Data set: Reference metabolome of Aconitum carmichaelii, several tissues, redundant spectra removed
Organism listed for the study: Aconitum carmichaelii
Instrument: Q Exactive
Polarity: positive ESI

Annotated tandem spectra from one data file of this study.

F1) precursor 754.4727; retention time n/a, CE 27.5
[91.0547, 100] [C7H7+],
[93.0703, 92] [C7H9+],
[105.0702, 90] [C8H9+],
[79.0549, 87] [C6H7+],
[81.0705, 78] [C6H9+],
[539.3734, 74],
[67.0550, 73] [C5H7+],
[119.0856, 71] [C9H11+],
[147.1166, 64] [C11H15+],
[281.1747, 59] [C16H25O4+],
[259.2054, 58] [C18H27O+],
[133.1012, 55] [C10H13+],
[95.0860, 48] [C7H11+],
[333.2418, 47] [C21H33O3+],
[107.0859, 36] [C8H11+],
[171.1173, 33] [C13H15+],
[241.1948, 32] [C18H25+],
[55.0551, 31] [C4H7+]
Annotation: Formula only (level 4): C40H64O12, [M+NH4]+.

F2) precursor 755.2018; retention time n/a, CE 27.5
[287.0545, 100] [C15H11O6+],
[97.0288, 59] [C5H5O2+],
[157.0494, 58] [C7H9O4+],
[115.0391, 43] [C5H7O3+],
[69.0342, 26] [C4H5O+],
[175.0600, 18] [C7H11O5+],
[85.0289, 17] [C4H5O2+],
[109.0286, 17] [C6H5O2+],
[127.0390, 15] [C6H7O3+],
[205.0705, 13],
[73.0291, 11] [C3H5O2+],
[303.0491, 8],
[449.1074, 5] [C21H21O11+],
[55.0186, 5],
[187.0598, 4],
[419.0964, 4],
[145.0495, 4] [C6H9O4+],
[288.0579, 4]
Annotation: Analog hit: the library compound | O=c1c(OC2OC(CO)C(O)C(OC3OC(CO)C(O)C(O)C3OC3OCC(O)C(O)C3O)C2O)c(-c2ccc(O)cc2)oc2cc(O)cc(O)c12 | [M+H]+ | delta +12.0000 | +C. Likely C33H38O20, observed as [M+H]+. The formula is firmer than the structure.

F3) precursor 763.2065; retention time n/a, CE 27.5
[287.0546, 100] [C15H11O6+],
[109.0286, 77] [C6H5O2+],
[127.0390, 45] [C6H7O3+],
[105.0338, 36] [C7H5O+],
[69.0342, 34] [C4H5O+],
[97.0288, 33] [C5H5O2+],
[85.0289, 31] [C4H5O2+],
[111.0443, 19] [C6H7O2+],
[81.0341, 14] [C5H5O+],
[145.0492, 13] [C6H9O4+],
[205.0706, 12] [C8H13O6+],
[153.0544, 11] [C8H9O3+],
[99.0445, 10] [C5H7O2+],
[187.0599, 10] [C8H11O5+],
[83.0497, 10] [C5H7O+],
[169.0496, 8] [C8H9O4+],
[95.0496, 7] [C6H7O+],
[106.0371, 7]
Annotation: The ion is C35H39O19+. Likely class: Flavonoids. (p = 0.99)

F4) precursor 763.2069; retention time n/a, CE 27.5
[287.0546, 100] [C15H11O6+],
[127.0390, 95] [C6H7O3+],
[109.0286, 68] [C6H5O2+],
[81.0341, 38] [C5H5O+],
[85.0289, 25] [C4H5O2+],
[229.0703, 22] [C10H13O6+],
[169.0496, 21] [C8H9O4+],
[97.0288, 16] [C5H5O2+],
[187.0600, 15] [C8H11O5+],
[99.0445, 14] [C5H7O2+],
[81.0705, 12] [C6H9+],
[247.0809, 12] [C10H15O7+],
[103.0393, 11] [C4H7O3+],
[111.0443, 10] [C6H7O2+],
[79.0548, 10] [C6H7+],
[69.0342, 9] [C4H5O+],
[211.1324, 8] [C12H19O3+],
[91.0546, 8] [C7H7+]
Annotation: Ion C35H39O19+, likely [M+H]+ of C35H38O19; structure open. Likely class: Flavonoids. (p = 0.93)

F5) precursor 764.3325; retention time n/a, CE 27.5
[167.0701, 100] [C9H11O3+],
[211.0962, 23] [C11H15O4+],
[193.0857, 4] [C11H13O3+]
Annotation: Ion C34H54NO18+, likely [M+NH4]+ of C34H50O18; structure open. (p = 0.99)

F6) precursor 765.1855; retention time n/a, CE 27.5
[127.0390, 100] [C6H7O3+],
[303.0495, 98] [C15H11O7+],
[109.0287, 45] [C6H5O2+],
[97.0288, 36] [C5H5O2+],
[187.0600, 25] [C8H11O5+],
[81.0341, 23] [C5H5O+],
[229.0701, 23] [C10H13O6+],
[99.0445, 17] [C5H7O2+],
[69.0342, 12] [C4H5O+],
[139.0388, 8] [C7H7O3+],
[169.0494, 7] [C8H9O4+],
[217.0704, 7] [C9H13O6+],
[145.0493, 6] [C6H9O4+],
[85.0289, 6] [C4H5O2+],
[71.0499, 5] [C4H7O+],
[157.0494, 5] [C7H9O4+],
[287.0551, 4] [C15H11O6+],
[247.0805, 4]
Annotation: The ion is C34H37O20+. Likely class: Flavonoids. (p = 0.97)

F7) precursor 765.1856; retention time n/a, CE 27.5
[303.0495, 100] [C15H11O7+],
[127.0390, 68] [C6H7O3+],
[109.0286, 42] [C6H5O2+],
[81.0341, 20] [C5H5O+],
[187.0600, 17] [C8H11O5+],
[97.0288, 15] [C5H5O2+],
[229.0707, 13] [C10H13O6+],
[99.0444, 12] [C5H7O2+],
[69.0342, 10] [C4H5O+],
[519.1126, 8] [C24H23O13+],
[85.0290, 7] [C4H5O2+],
[169.0494, 6] [C8H9O4+],
[71.0498, 4],
[145.0495, 3]
Annotation: Ion C34H37O20+, likely [M+H]+ of C34H36O20; structure open. (p = 0.97)

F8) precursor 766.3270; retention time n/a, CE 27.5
[371.1484, 100] [C21H23O6+],
[339.1223, 57] [C20H19O5+],
[59.0499, 19] [C3H7O+],
[359.1487, 16] [C20H23O6+],
[766.3190, 16],
[177.0909, 12] [C11H13O2+],
[105.0339, 11] [C7H5O+],
[265.0856, 10] [C17H13O3+],
[193.0856, 9] [C11H13O3+],
[311.1273, 8] [C19H19O4+],
[167.0701, 8] [C9H11O3+],
[85.0289, 7] [C4H5O2+],
[293.1170, 7] [C19H17O3+],
[313.1058, 7],
[117.0910, 7] [C6H13O2+],
[266.0935, 6],
[340.1280, 6],
[321.1117, 6] [C20H17O4+]
Annotation: Ion C37H52NO16+, likely [M+NH4]+ of C37H48O16; structure open. Likely class: 2-arylbenzofuran flavonoids. (p = 0.97)

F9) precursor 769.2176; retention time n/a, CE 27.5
[157.0494, 100] [C7H9O4+],
[97.0288, 85] [C5H5O2+],
[287.0545, 68] [C15H11O6+],
[115.0391, 53] [C5H7O3+],
[175.0600, 26] [C7H11O5+],
[69.0342, 25] [C4H5O+],
[85.0289, 17] [C4H5O2+],
[73.0291, 9] [C3H5O2+],
[109.0286, 8] [C6H5O2+],
[127.0390, 6] [C6H7O3+],
[205.0706, 6] [C8H13O6+],
[433.1123, 4] [C21H21O10+]
Annotation: Ion C34H41O20+, likely [M+H]+ of C34H40O20; structure open. (p = 0.99)

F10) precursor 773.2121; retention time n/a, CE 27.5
[287.0545, 100] [C15H11O6+],
[449.1071, 15] [C21H21O11+],
[85.0289, 10] [C4H5O2+],
[303.0494, 9] [C15H11O7+],
[61.0292, 4] [C2H5O2+],
[97.0288, 3]
Annotation: The ion is C33H41O21+. (p = 1.00)

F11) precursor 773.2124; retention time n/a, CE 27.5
[287.0544, 100] [C15H11O6+],
[449.1071, 17] [C21H21O11+],
[85.0289, 9] [C4H5O2+],
[61.0292, 4],
[97.0287, 4]
Annotation: The ion is C33H41O21+. (p = 1.00)

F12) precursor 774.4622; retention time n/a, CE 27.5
[95.0495, 100] [C6H7O+],
[577.3725, 93] [C33H53O8+],
[285.1693, 85] [C15H25O5+],
[275.2003, 83] [C18H27O2+],
[81.0341, 75] [C5H5O+],
[211.1324, 74] [C12H19O3+],
[91.0546, 69] [C7H7+],
[81.0704, 66] [C6H9+],
[67.0549, 63] [C5H7+],
[79.0548, 62] [C6H7+],
[105.0702, 57] [C8H9+],
[93.0703, 56] [C7H9+],
[559.3628, 56],
[55.0550, 54] [C4H7+],
[367.2469, 53] [C21H35O5+],
[293.2107, 52] [C18H29O3+],
[83.0860, 51] [C6H11+],
[223.1325, 50] [C13H19O3+]
Annotation: Ion C39H68NO14+, likely [M+NH4]+ of C39H64O14; structure open. (p = 0.93)

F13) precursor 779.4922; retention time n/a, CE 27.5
[307.2260, 100] [C19H31O3+],
[67.0549, 70] [C5H7+],
[79.0547, 68] [C6H7+],
[93.0702, 65] [C7H9+],
[95.0495, 56] [C6H7O+],
[81.0704, 53] [C6H9+],
[599.4290, 52] [C37H59O6+],
[91.0545, 39] [C7H7+],
[55.0550, 37] [C4H7+],
[107.0856, 37] [C8H11+],
[275.2001, 35] [C18H27O2+],
[95.0858, 35] [C7H11+],
[121.1011, 30] [C9H13+],
[105.0701, 30] [C8H9+],
[223.1324, 27] [C13H19O3+],
[83.0860, 24] [C6H11+],
[293.2106, 22] [C18H29O3+],
[119.0856, 21] [C9H11+]
Annotation: The ion is C43H71O12+. (p = 0.93)

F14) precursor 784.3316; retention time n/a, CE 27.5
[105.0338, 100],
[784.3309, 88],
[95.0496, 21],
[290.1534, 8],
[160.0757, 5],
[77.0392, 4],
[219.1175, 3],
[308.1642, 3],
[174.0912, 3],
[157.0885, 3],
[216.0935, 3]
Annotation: Unknown.

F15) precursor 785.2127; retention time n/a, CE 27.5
[85.0290, 100] [C4H5O2+],
[287.0546, 87] [C15H11O6+],
[97.0288, 87] [C5H5O2+],
[205.0704, 60] [C8H13O6+],
[127.0390, 34] [C6H7O3+],
[109.0287, 34] [C6H5O2+],
[187.0600, 30] [C8H11O5+],
[73.0291, 23] [C3H5O2+],
[69.0342, 13] [C4H5O+],
[449.1073, 10] [C21H21O11+],
[81.0341, 9] [C5H5O+],
[145.0493, 9] [C6H9O4+],
[99.0444, 8] [C5H7O2+],
[61.0292, 5] [C2H5O2+],
[115.0393, 5] [C5H7O3+],
[57.0343, 5] [C3H5O+],
[169.0501, 4],
[288.0583, 3]
Annotation: Ion C34H41O21+, likely [M+H]+ of C34H40O21; structure open. Likely class: Flavonoids. (p = 0.99)

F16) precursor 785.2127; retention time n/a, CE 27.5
[287.0546, 100] [C15H11O6+],
[109.0287, 36] [C6H5O2+],
[97.0288, 25] [C5H5O2+],
[205.0705, 23] [C8H13O6+],
[127.0390, 23] [C6H7O3+],
[85.0289, 23] [C4H5O2+],
[69.0342, 21] [C4H5O+],
[145.0495, 14] [C6H9O4+],
[449.1075, 13] [C21H21O11+],
[73.0291, 11] [C3H5O2+],
[187.0600, 8] [C8H11O5+],
[81.0340, 7] [C5H5O+],
[99.0444, 6] [C5H7O2+],
[169.0495, 5] [C8H9O4+],
[115.0391, 3] [C5H7O3+]
Annotation: Level 3: related to the [M+H]+ ion of a known compound, O=c1c(OC2OC(CO)C(O)C(OC3OC(CO)C(O)C(O)C3OC3OCC(O)C(O)C3O)C2O)c(-c2ccc(O)cc2)oc2cc(O)cc(O)c12, with +C2H2O (+42.0106 Da). Formula C34H40O21, [M+H]+. The scaffold is a hypothesis.

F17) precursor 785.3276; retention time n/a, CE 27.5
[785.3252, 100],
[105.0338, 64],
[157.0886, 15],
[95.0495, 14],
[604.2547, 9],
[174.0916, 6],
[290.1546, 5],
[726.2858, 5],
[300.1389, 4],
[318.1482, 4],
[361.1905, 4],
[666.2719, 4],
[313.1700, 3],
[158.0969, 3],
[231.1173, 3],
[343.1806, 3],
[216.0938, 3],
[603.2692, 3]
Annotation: Not annotated.

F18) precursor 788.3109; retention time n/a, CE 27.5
[105.0338, 100] [C7H5O+],
[788.3100, 90] [C39H50NO16+ precursor],
[614.2944, 26],
[95.0496, 17] [C6H7O+],
[160.0758, 9] [C10H10NO+],
[138.0914, 6] [C8H12NO+],
[204.1380, 6] [C13H18NO+],
[396.1805, 6] [C23H26NO5+],
[554.2736, 5] [C31H40NO8+],
[522.2464, 5],
[233.0951, 5],
[129.0701, 4],
[75.0447, 4],
[191.0857, 4],
[77.0393, 4],
[91.0548, 3],
[111.0810, 3],
[462.2273, 3]
Annotation: The ion is C39H50NO16+. (p = 0.95)

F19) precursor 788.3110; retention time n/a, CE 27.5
[105.0338, 100] [C7H5O+],
[788.3107, 97] [C39H50NO16+ precursor],
[614.2942, 28],
[95.0496, 17] [C6H7O+],
[160.0755, 10] [C10H10NO+],
[522.2490, 6] [C30H36NO7+],
[204.1381, 5] [C13H18NO+],
[396.1794, 5] [C23H26NO5+],
[138.0911, 5] [C8H12NO+],
[554.2748, 4] [C31H40NO8+],
[205.1008, 4] [C16H13+],
[111.0807, 4] [C7H11O+],
[129.0701, 4] [C10H9+],
[77.0391, 4],
[203.0851, 4],
[69.1004, 4],
[191.0848, 4],
[233.0965, 4]
Annotation: The ion is C39H50NO16+. (p = 0.95)

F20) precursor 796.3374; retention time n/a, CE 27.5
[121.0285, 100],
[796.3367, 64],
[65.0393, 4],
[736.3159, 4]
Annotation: No confident match or formula.

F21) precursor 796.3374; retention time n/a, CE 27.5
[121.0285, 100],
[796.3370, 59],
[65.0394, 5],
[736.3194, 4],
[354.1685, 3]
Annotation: Unknown.

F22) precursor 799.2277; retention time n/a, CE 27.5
[85.0289, 100] [C4H5O2+],
[97.0288, 98] [C5H5O2+],
[287.0545, 66] [C15H11O6+],
[127.0389, 33] [C6H7O3+],
[109.0286, 33] [C6H5O2+],
[205.0704, 27] [C8H13O6+],
[187.0598, 27] [C8H11O5+],
[81.0340, 14] [C5H5O+],
[145.0492, 10] [C6H9O4+],
[69.0342, 9] [C4H5O+],
[99.0444, 8] [C5H7O2+],
[169.0494, 4] [C8H9O4+]
Annotation: The ion is C35H43O21+. (p = 1.00)

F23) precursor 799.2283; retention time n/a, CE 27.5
[287.0546, 100] [C15H11O6+],
[109.0287, 91] [C6H5O2+],
[85.0290, 80] [C4H5O2+],
[97.0288, 70] [C5H5O2+],
[127.0390, 57] [C6H7O3+],
[205.0704, 49] [C8H13O6+],
[69.0342, 34] [C4H5O+],
[187.0600, 27] [C8H11O5+],
[81.0341, 18] [C5H5O+],
[145.0493, 17] [C6H9O4+],
[99.0444, 13] [C5H7O2+],
[169.0495, 11] [C8H9O4+],
[315.1340, 11],
[433.1129, 5] [C21H21O10+],
[139.0384, 5] [C7H7O3+],
[61.0292, 5] [C2H5O2+],
[71.0498, 4]
Annotation: Ion C35H43O21+, likely [M+H]+ of C35H42O21; structure open. (p = 0.99)

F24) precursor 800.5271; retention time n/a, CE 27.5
[86.0969, 100] [C5H12N+],
[120.0809, 34] [C8H10N+],
[84.0813, 21] [C5H10N+],
[199.1802, 15] [C11H23N2O+],
[227.1753, 14] [C12H23N2O2+],
[185.1285, 13] [C9H17N2O2+],
[157.1335, 10] [C8H17N2O+],
[782.5177, 10] [C42H68N7O7+],
[298.2120, 10] [C15H28N3O3+],
[154.1590, 9] [C10H20N+],
[411.2956, 9],
[800.5303, 9] [C42H70N7O8+ precursor],
[231.1497, 6] [C14H19N2O+],
[669.4313, 5] [C36H57N6O6+],
[233.1647, 5] [C14H21N2O+],
[261.1595, 5] [C15H21N2O2+],
[67.0549, 4] [C5H7+],
[166.0862, 4] [C9H12NO2+]
Annotation: Ion C42H70N7O8+, likely [M+H]+ of C42H69N7O8; structure open. (p = 0.97)

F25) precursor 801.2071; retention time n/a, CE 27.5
[303.0493, 100] [C15H11O7+],
[97.0288, 28] [C5H5O2+],
[85.0289, 23] [C4H5O2+],
[205.0704, 20] [C8H13O6+],
[465.1023, 19] [C21H21O12+],
[127.0390, 14] [C6H7O3+],
[109.0286, 13] [C6H5O2+],
[145.0493, 13] [C6H9O4+],
[69.0342, 9] [C4H5O+],
[73.0291, 8] [C3H5O2+],
[187.0598, 7] [C8H11O5+],
[81.0341, 5] [C5H5O+],
[99.0445, 4] [C5H7O2+]
Annotation: Ion C34H41O22+, likely [M+H]+ of C34H40O22; structure open. (p = 1.00)

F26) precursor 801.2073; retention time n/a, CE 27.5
[109.0286, 100] [C6H5O2+],
[303.0494, 98] [C15H11O7+],
[205.0704, 94] [C8H13O6+],
[127.0390, 67] [C6H7O3+],
[85.0289, 50] [C4H5O2+],
[97.0288, 45] [C5H5O2+],
[69.0342, 43] [C4H5O+],
[187.0600, 27] [C8H11O5+],
[73.0291, 20] [C3H5O2+],
[465.1020, 20] [C21H21O12+],
[145.0494, 18] [C6H9O4+],
[169.0493, 18] [C8H9O4+],
[81.0341, 13] [C5H5O+],
[99.0444, 13] [C5H7O2+],
[61.0292, 8] [C2H5O2+],
[139.0387, 7] [C7H7O3+],
[115.0392, 6] [C5H7O3+],
[304.0523, 4]
Annotation: Ion C34H41O22+, likely [M+H]+ of C34H40O22; structure open. Likely class: Flavonoids. (p = 1.00)

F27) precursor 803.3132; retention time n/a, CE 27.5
[641.2599, 100],
[456.1551, 43] [C26H22N3O5+],
[476.1809, 35] [C26H26N3O6+],
[438.1447, 29] [C26H20N3O4+],
[609.2339, 25],
[623.2484, 25],
[488.1819, 18] [C27H26N3O6+],
[249.1021, 16] [C16H13N2O+],
[398.1874, 13] [C25H24N3O2+],
[368.1394, 12] [C23H18N3O2+],
[138.0913, 11] [C8H12NO+],
[166.0862, 11] [C9H12NO2+],
[277.0966, 10] [C17H13N2O2+],
[384.1709, 10] [C24H22N3O2+],
[122.0602, 9] [C7H8NO+],
[136.0756, 8] [C8H10NO+],
[412.1664, 8] [C25H22N3O3+],
[428.1614, 8] [C25H22N3O4+]
Annotation: Ion C41H47N4O13+, likely [M+H]+ of C41H46N4O13; structure open. Likely class: Tetrapyrroles and derivatives. (p = 0.99)

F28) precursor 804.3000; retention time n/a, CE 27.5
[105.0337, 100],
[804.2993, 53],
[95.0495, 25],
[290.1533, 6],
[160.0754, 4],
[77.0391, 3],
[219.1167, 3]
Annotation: Not annotated.

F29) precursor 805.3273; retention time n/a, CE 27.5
[611.2488, 100],
[204.0653, 46] [C11H10NO3+],
[458.1703, 28] [C26H24N3O5+],
[172.0390, 28],
[399.1569, 27] [C21H23N2O6+],
[773.3011, 25] [C40H45N4O12+],
[357.1438, 20] [C19H21N2O5+],
[325.1176, 19] [C18H17N2O4+],
[398.1491, 18] [C24H20N3O3+],
[416.1600, 17] [C24H22N3O4+],
[190.0495, 16] [C10H8NO3+],
[166.0862, 15] [C9H12NO2+],
[269.1280, 15] [C16H17N2O2+],
[643.2751, 14],
[287.1385, 14] [C16H19N2O3+],
[227.1173, 14] [C14H15N2O+],
[490.1964, 11] [C27H28N3O6+],
[225.1018, 10]
Annotation: C41H48N4O13, [M+H]+: Ep-PxB-5 or an isomer (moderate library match). C=CC1=C(C)C(=Cc2[nH]c(C3c4[nH]c(Cc5[nH]c(C=O)c(C)c5CCOC5OC(CO)C(O)C(O)C5O)c(C)c4C(=O)C3C(=O)OC)c(CCC(=O)O)c2C)NC1=O
